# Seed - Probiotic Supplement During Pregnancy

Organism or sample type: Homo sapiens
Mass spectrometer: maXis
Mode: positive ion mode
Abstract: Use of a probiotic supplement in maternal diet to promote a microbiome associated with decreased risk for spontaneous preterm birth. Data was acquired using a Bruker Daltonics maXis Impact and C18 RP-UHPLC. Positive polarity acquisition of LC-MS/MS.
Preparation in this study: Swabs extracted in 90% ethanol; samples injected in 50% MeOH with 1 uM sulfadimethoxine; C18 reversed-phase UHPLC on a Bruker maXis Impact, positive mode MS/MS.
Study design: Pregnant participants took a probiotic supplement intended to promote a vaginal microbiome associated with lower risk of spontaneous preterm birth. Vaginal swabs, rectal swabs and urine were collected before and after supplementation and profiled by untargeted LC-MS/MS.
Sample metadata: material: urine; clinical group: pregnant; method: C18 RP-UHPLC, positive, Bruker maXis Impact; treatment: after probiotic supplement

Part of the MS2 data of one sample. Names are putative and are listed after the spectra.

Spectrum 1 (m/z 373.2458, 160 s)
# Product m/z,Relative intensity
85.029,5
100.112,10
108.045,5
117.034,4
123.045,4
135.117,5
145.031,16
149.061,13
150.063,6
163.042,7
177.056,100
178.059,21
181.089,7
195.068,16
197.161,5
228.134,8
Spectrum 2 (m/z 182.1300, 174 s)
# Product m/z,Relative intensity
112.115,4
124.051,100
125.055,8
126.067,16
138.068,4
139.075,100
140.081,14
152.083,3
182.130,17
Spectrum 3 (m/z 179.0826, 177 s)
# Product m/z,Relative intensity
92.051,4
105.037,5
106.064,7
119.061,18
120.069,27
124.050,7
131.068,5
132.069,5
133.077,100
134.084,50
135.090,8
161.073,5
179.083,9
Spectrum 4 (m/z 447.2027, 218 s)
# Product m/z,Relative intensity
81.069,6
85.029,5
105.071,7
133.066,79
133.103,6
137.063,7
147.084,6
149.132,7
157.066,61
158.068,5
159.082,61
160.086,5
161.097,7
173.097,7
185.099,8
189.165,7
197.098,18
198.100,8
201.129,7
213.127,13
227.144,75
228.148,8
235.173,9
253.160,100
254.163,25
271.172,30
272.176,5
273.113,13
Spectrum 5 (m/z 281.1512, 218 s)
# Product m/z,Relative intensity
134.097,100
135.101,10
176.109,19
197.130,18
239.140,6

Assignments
1 (373.2458): Not annotated.
2 (182.1300): Likely formula C9H15N3O ([M+H]+, ion C9H16N3O+).
Annotated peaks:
124.051 C5H6N3O+ (loss of C4H10)
126.067 C5H8N3O+ (loss of C4H8)
138.068 C6H8N3O+ (loss of C3H8)
182.130 C9H16N3O+ (precursor)
3 (179.0826): The ion is C9H11N2O2+.
Annotated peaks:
92.051 C6H6N+ (loss of C3H5NO2)
119.061 C7H7N2+ (loss of C2H4O2)
133.077 C8H9N2+ (loss of CH2O2)
161.073 C9H9N2O+ (loss of H2O)
179.083 C9H11N2O2+ (precursor)
4 (447.2027): The ion is C24H31O8+.
Candidates, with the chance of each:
0.30 16-Glucuronide-estriol, CC12CCC3c4ccc(O)cc4CCC3C1CC(OC1OC(C(=O)O)C(O)C(O)C1O)C2O as [M+H-H2O]+
0.21 Estrone-3-(beta-D-glucuronide), CC12CCC3c4ccc(OC5OC(C(=O)O)C(O)C(O)C5O)cc4CCC3C1CCC2=O as [M+H]+
0.20 16alpha,17alpha-estriol 17-O-(beta-glucuronate), CC12CCC3c4ccc(O)cc4CCC3C1CC(O)C2OC1OC(C(=O)O)C(O)C(O)C1O as [M+H-H2O]+
0.05 CC12CCC3c4ccc(O)cc4CCC3C1CCC2(O)OC1OC(C(=O)O)C(O)C(O)C1O as [M+H-H2O]+
0.24 other
Annotated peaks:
81.069 C6H9+
85.029 C4H5O2+
105.071 C8H9+
133.066 C9H9O+
133.103 C10H13+
149.132 C11H17+
157.066 C11H9O+
159.082 C11H11O+
161.097 C11H13O+
173.097 C12H13O+
185.099 C13H13O+
189.165 C14H21+
197.098 C14H13O+
201.129 C14H17O+
213.127 C15H17O+
227.144 C16H19O+
253.160 C18H21O+
271.172 C18H23O2+
273.113 C16H17O4+
5 (281.1512): The ion is C14H21N2O4+.
Candidates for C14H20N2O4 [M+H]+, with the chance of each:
0.14 CC(=O)NC(CCCCn1c(C)ccc1C=O)C(=O)O (in silico)
0.09 CC(=O)NC1C=CC(CCC(NC(C)=O)C(=O)O)C=C1
0.04 CC(=O)NC(CCCCn1cccc1C(C)=O)C(=O)O (in silico)
0.73 other
Annotated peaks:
134.097 C9H12N+
176.109 C11H14NO+
197.130 C10H17N2O2+ (loss of C4H4O2)
239.140 C12H19N2O3+ (loss of C2H2O)
